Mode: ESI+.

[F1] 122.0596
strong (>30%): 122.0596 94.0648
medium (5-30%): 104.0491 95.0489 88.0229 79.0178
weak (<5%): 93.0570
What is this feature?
The ion is C7H8NO+. Estimated probability 1.00. Retention time: 114 s.
Chance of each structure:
  0.08 Benzamide, NC(=O)c1ccccc1 as [M+H]+
  0.07 Gabaculine, NC1C=CC=C(C(=O)O)C1 as [M+H-H2O]+
  0.03 NC=C1C=CC=CC1=O as [M+H]+
  0.03 6-aminocyclohexa-1,3-diene-1-carboxylic acid, NC1CC=CC=C1C(=O)O as [M+H-H2O]+
  0.79 none of these
Peak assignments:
  122.0596 precursor
  104.0491 C7H6N+ (H2O lost)
  95.0489 C6H7O+ (HCN lost)
  94.0648 C6H8N+ (CO lost)
  79.0178 C5H3O+ (C2H5N lost)

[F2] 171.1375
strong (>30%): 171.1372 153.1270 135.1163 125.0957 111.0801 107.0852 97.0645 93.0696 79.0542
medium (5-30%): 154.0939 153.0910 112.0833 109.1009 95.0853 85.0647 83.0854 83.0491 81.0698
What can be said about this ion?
The ion is C10H19O2+. Estimated probability 1.00. Retention time: 114 s.
Peak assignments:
  171.1372 precursor
  153.1270 C10H17O+ (H2O lost)
  135.1163 C10H15+ (2 H2O lost)
  125.0957 C8H13O+ (C2H6O lost)
  111.0801 C7H11O+ (C3H8O lost)
  109.1009 C8H13+ (C2H6O2 lost)
  107.0852 C8H11+ (C2H8O2 lost)
  97.0645 C6H9O+ (C4H10O lost)
  95.0853 C7H11+ (C3H8O2 lost)
  93.0696 C7H9+ (C3H10O2 lost)
  85.0647 C5H9O+ (C5H10O lost)
  83.0854 C6H11+ (C4H8O2 lost)
  83.0491 C5H7O+ (C5H12O lost)
  81.0698 C6H9+ (C4H10O2 lost)
  79.0542 C6H7+ (C4H12O2 lost)

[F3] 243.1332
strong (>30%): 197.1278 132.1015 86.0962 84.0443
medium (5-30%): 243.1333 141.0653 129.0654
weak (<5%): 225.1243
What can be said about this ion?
The ion is C11H19N2O4+. Likely class: Carboxylic acids and derivatives. Estimated probability 1.00. Retention time: 114 s.
Peak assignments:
  243.1333 precursor
  197.1278 C10H17N2O2+ (CH2O2 lost)
  141.0653 C6H9N2O2+
  132.1015 C6H14NO2+
  129.0654 C5H9N2O2+
  86.0962 C5H12N+
  84.0443 C4H6NO+

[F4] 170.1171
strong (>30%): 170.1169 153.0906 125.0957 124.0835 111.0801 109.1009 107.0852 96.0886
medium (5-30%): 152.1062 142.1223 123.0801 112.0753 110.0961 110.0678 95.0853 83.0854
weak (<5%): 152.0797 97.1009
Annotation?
The ion is C9H16NO2+. Estimated probability 1.00. Retention time: 115 s.
Peak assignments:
  170.1169 precursor
  153.0906 C9H13O2+ (NH3 lost)
  152.1062 C9H14NO+ (H2O lost)
  142.1223 C8H16NO+ (CO lost)
  125.0957 C8H13O+ (CH3NO lost)
  123.0801 C8H11O+ (CH5NO lost)
  112.0753 C6H10NO+ (C3H6O lost)
  111.0801 C7H11O+ (C2H5NO lost)
  110.0961 C7H12N+ (C2H4O2 lost)
  109.1009 C8H13+ (CH3NO2 lost)
  107.0852 C8H11+ (CH5NO2 lost)
  97.1009 C7H13+ (C2H3NO2 lost)
  95.0853 C7H11+ (C2H5NO2 lost)
  83.0854 C6H11+ (C3H5NO2 lost)

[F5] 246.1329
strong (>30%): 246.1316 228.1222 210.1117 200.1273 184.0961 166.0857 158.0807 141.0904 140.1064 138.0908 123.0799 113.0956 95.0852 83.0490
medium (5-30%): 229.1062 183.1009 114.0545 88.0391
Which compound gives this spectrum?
The ion is C11H20NO5+. Estimated probability 0.99. Retention time: 117 s.
Peak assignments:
  246.1316 precursor
  229.1062 C11H17O5+ (NH3 lost)
  228.1222 C11H18NO4+ (H2O lost)
  210.1117 C11H16NO3+ (2 H2O lost)
  200.1273 C10H18NO3+ (CH2O2 lost)
  184.0961 C9H14NO3+ (C2H6O2 lost)
  183.1009 C10H15O3+ (CH5NO2 lost)
  166.0857 C9H12NO2+ (C2H8O3 lost)
  158.0807 C7H12NO3+ (C4H8O2 lost)
  141.0904 C8H13O2+
  140.1064 C8H14NO+
  138.0908 C8H12NO+
  123.0799 C8H11O+
  114.0545 C5H8NO2+
  113.0956 C7H13O+
  95.0852 C7H11+
  88.0391 C3H6NO2+
  83.0490 C5H7O+

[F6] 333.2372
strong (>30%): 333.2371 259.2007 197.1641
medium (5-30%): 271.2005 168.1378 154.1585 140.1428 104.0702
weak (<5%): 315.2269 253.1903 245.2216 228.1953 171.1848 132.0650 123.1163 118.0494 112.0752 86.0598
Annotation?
Likely formula C16H32N2O5 ([M+H]+, ion C16H33N2O5+). Estimated probability 0.94. Retention time: 117 s.
Peak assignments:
  333.2371 precursor
  271.2005 C14H27N2O3+ (C2H6O2 lost)
  259.2007 C13H27N2O3+ (C3H6O2 lost)
  253.1903 C14H25N2O2+ (C2H8O3 lost)
  245.2216 C13H29N2O2+ (C3H4O3 lost)
  197.1641 C11H21N2O+
  168.1378 C10H18NO+
  154.1585 C10H20N+
  140.1428 C9H18N+
  118.0494 C4H8NO3+
  104.0702 C4H10NO2+
  86.0598 C4H8NO+

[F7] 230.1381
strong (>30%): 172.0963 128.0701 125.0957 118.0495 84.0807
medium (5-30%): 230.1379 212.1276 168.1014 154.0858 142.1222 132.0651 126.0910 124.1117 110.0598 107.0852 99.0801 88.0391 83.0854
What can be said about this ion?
Likely formula C11H19NO4 ([M+H]+, ion C11H20NO4+). Estimated probability 0.82. Retention time: 120 s.
Peak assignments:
  230.1379 precursor
  212.1276 C11H18NO3+ (H2O lost)
  172.0963 C8H14NO3+ (C3H6O lost)
  168.1014 C9H14NO2+ (C2H6O2 lost)
  154.0858 C8H12NO2+ (C3H8O2 lost)
  142.1222 C8H16NO+ (C3H4O3 lost)
  132.0651 C5H10NO3+ (C6H10O lost)
  128.0701 C6H10NO2+
  126.0910 C7H12NO+
  125.0957 C8H13O+
  124.1117 C8H14N+
  118.0495 C4H8NO3+
  110.0598 C6H8NO+
  107.0852 C8H11+
  99.0801 C6H11O+
  88.0391 C3H6NO2+
  84.0807 C5H10N+
  83.0854 C6H11+

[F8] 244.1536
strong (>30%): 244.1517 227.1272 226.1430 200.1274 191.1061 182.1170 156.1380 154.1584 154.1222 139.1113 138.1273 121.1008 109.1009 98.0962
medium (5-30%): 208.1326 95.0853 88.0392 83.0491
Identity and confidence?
The ion is C12H22NO4+. Estimated probability 0.98. Retention time: 121 s.
Peak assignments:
  244.1517 precursor
  227.1272 C12H19O4+ (NH3 lost)
  226.1430 C12H20NO3+ (H2O lost)
  208.1326 C12H18NO2+ (2 H2O lost)
  200.1274 C10H18NO3+ (C2H4O lost)
  191.1061 C12H15O2+ (2 H2O + NH3 lost)
  182.1170 C10H16NO2+ (C2H6O2 lost)
  156.1380 C9H18NO+ (C3H4O3 lost)
  154.1584 C10H20N+ (C2H2O4 lost)
  154.1222 C9H16NO+ (C3H6O3 lost)
  139.1113 C9H15O+
  138.1273 C9H16N+
  121.1008 C9H13+
  109.1009 C8H13+
  98.0962 C6H12N+
  95.0853 C7H11+
  88.0392 C3H6NO2+
  83.0491 C5H7O+

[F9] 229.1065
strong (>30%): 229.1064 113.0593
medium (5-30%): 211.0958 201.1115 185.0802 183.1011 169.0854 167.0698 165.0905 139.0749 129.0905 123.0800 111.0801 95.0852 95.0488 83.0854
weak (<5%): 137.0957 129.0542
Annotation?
The ion is C11H17O5+. Estimated probability 0.94. Retention time: 122 s.
Peak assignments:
  229.1064 precursor
  211.0958 C11H15O4+ (H2O lost)
  201.1115 C10H17O4+ (CO lost)
  185.0802 C9H13O4+ (C2H4O lost)
  183.1011 C10H15O3+ (CH2O2 lost)
  169.0854 C9H13O3+ (C2H4O2 lost)
  167.0698 C9H11O3+ (C2H6O2 lost)
  165.0905 C10H13O2+ (CH2O2 + H2O lost)
  139.0749 C8H11O2+ (C3H6O3 lost)
  137.0957 C9H13O+ (C2H4O4 lost)
  129.0905 C7H13O2+
  129.0542 C6H9O3+
  123.0800 C8H11O+
  113.0593 C6H9O2+
  111.0801 C7H11O+
  95.0852 C7H11+
  95.0488 C6H7O+
  83.0854 C6H11+

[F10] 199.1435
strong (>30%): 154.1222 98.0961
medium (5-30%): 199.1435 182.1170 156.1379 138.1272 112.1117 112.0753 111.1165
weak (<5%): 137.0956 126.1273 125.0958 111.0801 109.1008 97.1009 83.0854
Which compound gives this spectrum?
The ion is C10H19N2O2+. Estimated probability 0.98. Retention time: 122 s.
Peak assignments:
  199.1435 precursor
  182.1170 C10H16NO2+ (NH3 lost)
  156.1379 C9H18NO+ (HNCO lost)
  154.1222 C9H16NO+ (CH3NO lost)
  138.1272 C9H16N+ (CH3NO2 lost)
  126.1273 C8H16N+ (C2H3NO2 lost)
  112.1117 C7H14N+ (C3H5NO2 lost)
  112.0753 C6H10NO+ (C4H9NO lost)
  111.1165 C8H15+ (C2H4N2O2 lost)
  98.0961 C6H12N+

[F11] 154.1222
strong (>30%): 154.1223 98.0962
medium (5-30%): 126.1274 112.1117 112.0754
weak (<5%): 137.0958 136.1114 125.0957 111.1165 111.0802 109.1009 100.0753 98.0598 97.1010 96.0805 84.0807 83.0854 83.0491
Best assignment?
The ion is C9H16NO+. Estimated probability 1.00. Retention time: 122 s.
Peak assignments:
  154.1223 precursor
  137.0958 C9H13O+ (NH3 lost)
  126.1274 C8H16N+ (CO lost)
  125.0957 C8H13O+ (CH3N lost)
  112.1117 C7H14N+ (C2H2O lost)
  112.0754 C6H10NO+ (C3H6 lost)
  111.1165 C8H15+ (HNCO lost)
  111.0802 C7H11O+ (C2H5N lost)
  109.1009 C8H13+ (CH3NO lost)
  98.0962 C6H12N+ (C3H4O lost)
  98.0598 C5H8NO+ (C4H8 lost)
  97.1010 C7H13+ (C2H3NO lost)
  84.0807 C5H10N+ (C4H6O lost)
  83.0854 C6H11+ (C3H5NO lost)

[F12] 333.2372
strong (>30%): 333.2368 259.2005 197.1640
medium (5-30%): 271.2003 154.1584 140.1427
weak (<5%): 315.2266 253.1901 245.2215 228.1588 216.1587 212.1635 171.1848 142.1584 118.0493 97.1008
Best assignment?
Likely formula C16H32N2O5 ([M+H]+, ion C16H33N2O5+). Likely class: Carboxylic acids and derivatives. Estimated probability 0.94. Retention time: 123 s.
Peak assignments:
  333.2368 precursor
  271.2003 C14H27N2O3+ (C2H6O2 lost)
  259.2005 C13H27N2O3+ (C3H6O2 lost)
  253.1901 C14H25N2O2+ (C2H8O3 lost)
  245.2215 C13H29N2O2+ (C3H4O3 lost)
  216.1587 C11H22NO3+
  197.1640 C11H21N2O+
  154.1584 C10H20N+
  142.1584 C9H20N+
  140.1427 C9H18N+

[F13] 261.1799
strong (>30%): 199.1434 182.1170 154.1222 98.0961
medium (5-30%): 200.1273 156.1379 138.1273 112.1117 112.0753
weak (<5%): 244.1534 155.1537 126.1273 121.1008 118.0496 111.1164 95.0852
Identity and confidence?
The ion is C12H25N2O4+. Estimated probability 0.98. Retention time: 123 s.
Peak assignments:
  200.1273 C10H18NO3+ (C2H7NO lost)
  199.1434 C10H19N2O2+ (C2H6O2 lost)
  182.1170 C10H16NO2+ (C2H9NO2 lost)
  156.1379 C9H18NO+
  154.1222 C9H16NO+
  138.1273 C9H16N+
  112.1117 C7H14N+
  112.0753 C6H10NO+
  111.1164 C8H15+
  98.0961 C6H12N+

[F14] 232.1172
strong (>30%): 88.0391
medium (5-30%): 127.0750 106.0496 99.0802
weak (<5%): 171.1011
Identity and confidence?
Likely formula C10H17NO5 ([M+H]+, ion C10H18NO5+). Estimated probability 0.91. Retention time: 127 s.
Chance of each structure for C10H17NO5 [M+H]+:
  0.10 Asp-C6:0, CCCCCC(=O)NC(CC(=O)O)C(=O)O
  0.90 none of these
Peak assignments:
  127.0750 C7H11O2+
  106.0496 C3H8NO3+
  99.0802 C6H11O+
  88.0391 C3H6NO2+

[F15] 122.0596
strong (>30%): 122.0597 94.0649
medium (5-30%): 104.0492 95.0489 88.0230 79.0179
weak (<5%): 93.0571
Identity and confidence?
The ion is C7H8NO+. Estimated probability 1.00. Retention time: 130 s.
Peak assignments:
  122.0597 precursor
  104.0492 C7H6N+ (H2O lost)
  95.0489 C6H7O+ (HCN lost)
  94.0649 C6H8N+ (CO lost)
  79.0179 C5H3O+ (C2H5N lost)

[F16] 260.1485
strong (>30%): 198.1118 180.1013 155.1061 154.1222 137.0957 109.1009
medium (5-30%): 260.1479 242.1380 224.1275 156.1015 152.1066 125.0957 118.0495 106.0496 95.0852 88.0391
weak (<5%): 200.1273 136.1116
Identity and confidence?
The ion is C12H22NO5+. Estimated probability 1.00. Retention time: 131 s.
Peak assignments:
  260.1479 precursor
  242.1380 C12H20NO4+ (H2O lost)
  224.1275 C12H18NO3+ (2 H2O lost)
  198.1118 C10H16NO3+ (C2H6O2 lost)
  180.1013 C10H14NO2+ (C2H8O3 lost)
  156.1015 C8H14NO2+
  155.1061 C9H15O2+
  154.1222 C9H16NO+
  152.1066 C9H14NO+
  137.0957 C9H13O+
  125.0957 C8H13O+
  118.0495 C4H8NO3+
  109.1009 C8H13+
  106.0496 C3H8NO3+
  95.0852 C7H11+
  88.0391 C3H6NO2+

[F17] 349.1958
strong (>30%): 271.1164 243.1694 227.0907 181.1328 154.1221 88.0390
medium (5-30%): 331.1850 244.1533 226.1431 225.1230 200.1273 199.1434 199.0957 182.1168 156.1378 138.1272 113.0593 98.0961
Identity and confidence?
Ion formula probably C15H29N2O7+. Another ion of the same compound would help confirm this. Estimated probability 0.77. Retention time: 134 s.
Peak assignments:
  331.1850 C15H27N2O6+ (H2O lost)
  271.1164 C13H19O6+ (C2H10N2O lost)
  244.1533 C12H22NO4+
  243.1694 C12H23N2O3+
  226.1431 C12H20NO3+
  200.1273 C10H18NO3+
  199.1434 C10H19N2O2+
  199.0957 C10H15O4+
  182.1168 C10H16NO2+
  181.1328 C10H17N2O+
  156.1378 C9H18NO+
  154.1221 C9H16NO+
  138.1272 C9H16N+
  113.0593 C6H9O2+
  98.0961 C6H12N+
  88.0390 C3H6NO2+

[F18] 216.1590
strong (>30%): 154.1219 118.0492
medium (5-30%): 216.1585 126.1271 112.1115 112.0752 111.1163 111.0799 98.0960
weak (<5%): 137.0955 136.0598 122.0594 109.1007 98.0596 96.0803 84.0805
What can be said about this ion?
Likely formula C11H21NO3 ([M+H]+, ion C11H22NO3+). Estimated probability 0.97. Retention time: 135 s.
Peak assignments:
  216.1585 precursor
  154.1219 C9H16NO+ (C2H6O2 lost)
  126.1271 C8H16N+ (C3H6O3 lost)
  118.0492 C4H8NO3+ (C7H14 lost)
  112.1115 C7H14N+
  112.0752 C6H10NO+
  111.1163 C8H15+
  111.0799 C7H11O+
  98.0960 C6H12N+

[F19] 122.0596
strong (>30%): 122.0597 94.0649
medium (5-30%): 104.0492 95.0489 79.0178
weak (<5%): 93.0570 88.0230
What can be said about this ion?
The ion is C7H8NO+. Likely class: Benzene and substituted derivatives. Estimated probability 1.00. Retention time: 136 s.
Peak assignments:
  122.0597 precursor
  104.0492 C7H6N+ (H2O lost)
  95.0489 C6H7O+ (HCN lost)
  94.0649 C6H8N+ (CO lost)
  79.0178 C5H3O+ (C2H5N lost)

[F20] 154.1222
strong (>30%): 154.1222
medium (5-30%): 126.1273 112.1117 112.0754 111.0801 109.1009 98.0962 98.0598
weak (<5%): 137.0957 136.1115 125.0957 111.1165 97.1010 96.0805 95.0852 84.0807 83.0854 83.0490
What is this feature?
The ion is C9H16NO+. Estimated probability 1.00. Retention time: 136 s.
Peak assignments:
  154.1222 precursor
  137.0957 C9H13O+ (NH3 lost)
  136.1115 C9H14N+ (H2O lost)
  126.1273 C8H16N+ (CO lost)
  125.0957 C8H13O+ (CH3N lost)
  112.1117 C7H14N+ (C2H2O lost)
  112.0754 C6H10NO+ (C3H6 lost)
  111.1165 C8H15+ (HNCO lost)
  111.0801 C7H11O+ (C2H5N lost)
  109.1009 C8H13+ (CH3NO lost)
  98.0962 C6H12N+ (C3H4O lost)
  98.0598 C5H8NO+ (C4H8 lost)
  97.1010 C7H13+ (C2H3NO lost)
  96.0805 C6H10N+ (C3H6O lost)
  84.0807 C5H10N+ (C4H6O lost)
  83.0854 C6H11+ (C3H5NO lost)
  83.0490 C5H7O+ (C4H9N lost)

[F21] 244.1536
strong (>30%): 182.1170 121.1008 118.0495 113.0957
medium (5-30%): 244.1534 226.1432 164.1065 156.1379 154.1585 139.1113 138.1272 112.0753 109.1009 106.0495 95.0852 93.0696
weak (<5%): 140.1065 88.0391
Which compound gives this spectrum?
The ion is C12H22NO4+. Estimated probability 1.00. Retention time: 137 s.
Peak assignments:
  244.1534 precursor
  226.1432 C12H20NO3+ (H2O lost)
  182.1170 C10H16NO2+ (C2H6O2 lost)
  164.1065 C10H14NO+ (C2H8O3 lost)
  156.1379 C9H18NO+ (C3H4O3 lost)
  154.1585 C10H20N+ (C2H2O4 lost)
  140.1065 C8H14NO+
  139.1113 C9H15O+
  138.1272 C9H16N+
  121.1008 C9H13+
  118.0495 C4H8NO3+
  113.0957 C7H13O+
  112.0753 C6H10NO+
  109.1009 C8H13+
  106.0495 C3H8NO3+
  95.0852 C7H11+
  93.0696 C7H9+
  88.0391 C3H6NO2+

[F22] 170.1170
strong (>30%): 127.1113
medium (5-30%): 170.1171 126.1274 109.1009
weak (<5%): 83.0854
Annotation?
Likely formula C9H15NO2 ([M+H]+, ion C9H16NO2+). Estimated probability 0.95. Retention time: 138 s.
Chance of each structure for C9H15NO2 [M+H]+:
  0.15 [(1R)-1-(oxan-2-yl)propyl] cyanate, CCC(OC#N)C1CCCCO1
  0.06 CC1OC(=O)NC2CCCCC21
  0.79 none of these
Peak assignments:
  170.1171 precursor
  127.1113 C8H15O+ (HNCO lost)
  126.1274 C8H16N+ (CO2 lost)
  109.1009 C8H13+ (CH3NO2 lost)

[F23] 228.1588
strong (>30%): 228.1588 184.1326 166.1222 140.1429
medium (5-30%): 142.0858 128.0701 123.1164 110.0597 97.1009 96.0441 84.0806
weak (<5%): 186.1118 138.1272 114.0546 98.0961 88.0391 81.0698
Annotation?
The ion is C12H22NO3+. Estimated probability 0.99. Retention time: 140 s.
Peak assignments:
  228.1588 precursor
  184.1326 C10H18NO2+ (C2H4O lost)
  166.1222 C10H16NO+ (C2H6O2 lost)
  142.0858 C7H12NO2+ (C5H10O lost)
  140.1429 C9H18N+ (C3H4O3 lost)
  128.0701 C6H10NO2+
  123.1164 C9H15+
  110.0597 C6H8NO+
  97.1009 C7H13+
  96.0441 C5H6NO+
  88.0391 C3H6NO2+
  84.0806 C5H10N+

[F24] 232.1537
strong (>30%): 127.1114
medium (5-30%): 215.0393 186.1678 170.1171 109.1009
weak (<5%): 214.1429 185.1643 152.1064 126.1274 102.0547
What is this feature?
The ion is C11H22NO4+. Likely class: Carboxylic acids and derivatives. Estimated probability 0.99. Retention time: 140 s.
Peak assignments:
  170.1171 C9H16NO2+ (C2H6O2 lost)
  127.1114 C8H15O+
  109.1009 C8H13+

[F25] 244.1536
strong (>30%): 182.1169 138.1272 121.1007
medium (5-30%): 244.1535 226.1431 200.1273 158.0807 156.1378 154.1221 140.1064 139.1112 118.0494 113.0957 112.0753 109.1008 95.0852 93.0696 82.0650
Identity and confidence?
The ion is C12H22NO4+. Estimated probability 1.00. Retention time: 142 s.
Peak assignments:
  244.1535 precursor
  226.1431 C12H20NO3+ (H2O lost)
  200.1273 C10H18NO3+ (C2H4O lost)
  182.1169 C10H16NO2+ (C2H6O2 lost)
  158.0807 C7H12NO3+ (C5H10O lost)
  156.1378 C9H18NO+ (C3H4O3 lost)
  154.1221 C9H16NO+ (C3H6O3 lost)
  140.1064 C8H14NO+
  139.1112 C9H15O+
  138.1272 C9H16N+
  121.1007 C9H13+
  118.0494 C4H8NO3+
  113.0957 C7H13O+
  112.0753 C6H10NO+
  109.1008 C8H13+
  95.0852 C7H11+
  93.0696 C7H9+
  82.0650 C5H8N+

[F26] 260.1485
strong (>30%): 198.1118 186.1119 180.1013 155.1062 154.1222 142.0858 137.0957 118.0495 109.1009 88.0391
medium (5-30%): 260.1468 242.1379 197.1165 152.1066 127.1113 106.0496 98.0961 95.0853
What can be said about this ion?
The ion is C12H22NO5+. Estimated probability 1.00. Retention time: 144 s.
Peak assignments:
  260.1468 precursor
  242.1379 C12H20NO4+ (H2O lost)
  198.1118 C10H16NO3+ (C2H6O2 lost)
  197.1165 C11H17O3+ (CH5NO2 lost)
  186.1119 C9H16NO3+ (C3H6O2 lost)
  180.1013 C10H14NO2+ (C2H8O3 lost)
  155.1062 C9H15O2+
  154.1222 C9H16NO+
  152.1066 C9H14NO+
  142.0858 C7H12NO2+
  137.0957 C9H13O+
  127.1113 C8H15O+
  118.0495 C4H8NO3+
  109.1009 C8H13+
  106.0496 C3H8NO3+
  98.0961 C6H12N+
  95.0853 C7H11+
  88.0391 C3H6NO2+

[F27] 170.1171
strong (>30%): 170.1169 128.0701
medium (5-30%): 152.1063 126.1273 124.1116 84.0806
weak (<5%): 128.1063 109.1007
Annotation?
The ion is C9H16NO2+. Estimated probability 1.00. Retention time: 144 s.
Peak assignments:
  170.1169 precursor
  152.1063 C9H14NO+ (H2O lost)
  128.0701 C6H10NO2+ (C3H6 lost)
  126.1273 C8H16N+ (CO2 lost)
  124.1116 C8H14N+ (CH2O2 lost)
  84.0806 C5H10N+ (C4H6O2 lost)

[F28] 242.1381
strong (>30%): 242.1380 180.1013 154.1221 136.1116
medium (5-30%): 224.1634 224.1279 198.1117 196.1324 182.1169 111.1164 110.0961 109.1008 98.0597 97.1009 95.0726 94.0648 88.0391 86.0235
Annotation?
The ion is C12H20NO4+. Estimated probability 1.00. Retention time: 146 s.
Peak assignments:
  242.1380 precursor
  224.1279 C12H18NO3+ (H2O lost)
  198.1117 C10H16NO3+ (C2H4O lost)
  196.1324 C11H18NO2+ (CH2O2 lost)
  182.1169 C10H16NO2+ (C2H4O2 lost)
  180.1013 C10H14NO2+ (C2H6O2 lost)
  154.1221 C9H16NO+ (C3H4O3 lost)
  136.1116 C9H14N+
  111.1164 C8H15+
  110.0961 C7H12N+
  109.1008 C8H13+
  98.0597 C5H8NO+
  97.1009 C7H13+
  94.0648 C6H8N+
  88.0391 C3H6NO2+
  86.0235 C3H4NO2+

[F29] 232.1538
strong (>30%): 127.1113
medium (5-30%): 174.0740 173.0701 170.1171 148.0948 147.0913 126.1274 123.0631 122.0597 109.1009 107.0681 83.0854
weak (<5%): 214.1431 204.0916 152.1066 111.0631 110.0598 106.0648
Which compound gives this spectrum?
The ion is C11H22NO4+. Estimated probability 0.99. Retention time: 147 s.
Peak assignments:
  170.1171 C9H16NO2+ (C2H6O2 lost)
  127.1113 C8H15O+
  126.1274 C8H16N+
  122.0597 C7H8NO+
  110.0598 C6H8NO+
  109.1009 C8H13+
  106.0648 C7H8N+
  83.0854 C6H11+

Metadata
Sample origin: Homo sapiens
Mass spectrometer: Q Exactive
Sample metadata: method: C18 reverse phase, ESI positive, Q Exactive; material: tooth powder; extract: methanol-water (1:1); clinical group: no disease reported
Title: phase2 1000 teeth
